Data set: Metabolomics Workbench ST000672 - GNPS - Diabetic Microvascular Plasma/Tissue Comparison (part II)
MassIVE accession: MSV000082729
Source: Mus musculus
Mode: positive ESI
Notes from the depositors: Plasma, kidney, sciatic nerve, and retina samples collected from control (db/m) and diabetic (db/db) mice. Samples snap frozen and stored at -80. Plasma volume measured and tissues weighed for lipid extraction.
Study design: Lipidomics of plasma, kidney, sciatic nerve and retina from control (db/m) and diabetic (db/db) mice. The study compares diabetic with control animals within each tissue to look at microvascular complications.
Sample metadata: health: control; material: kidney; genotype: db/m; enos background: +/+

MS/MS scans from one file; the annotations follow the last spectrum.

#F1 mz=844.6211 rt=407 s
strong (>30%): 844.618 [C50H87NO7P+ precursor]
medium (5-30%): 184.074 761.585 [C46H82O6P+ loss of C4H5NO] 834.595 835.601 836.604
weak (<5%): 760.580 [C49H79NO3P+ loss of CH8O4] 786.606 837.605 838.623
#F2 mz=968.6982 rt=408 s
strong (>30%): 626.585 [C42H76NO2+] 788.636 [C48H86NO7+] 950.687 [C54H96NO12+ loss of H2O] 968.698 [C54H98NO13+ precursor]
medium (5-30%): 262.251 [C18H32N+] 608.574 644.594 806.651 [C48H88NO8+]
#F3 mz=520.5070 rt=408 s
strong (>30%): 264.268 [C18H34N+] 520.508 [C34H66NO2+ precursor]
medium (5-30%): 252.268 [C17H34N+] 282.277 [C18H36NO+] 502.496 [C34H64NO+ loss of H2O]
weak (<5%): 490.497 [C33H64NO+ loss of CH2O]

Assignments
F1 (844.6211): Level 3: PC O-42:8 | C50H86NO7P | [M+H]+.
F2 (968.6982): Ion C54H98NO13+, likely [M+H]+ of C54H97NO13; structure open.
F3 (520.5070): Ion formula C34H66NO2+; adduct and structure open.
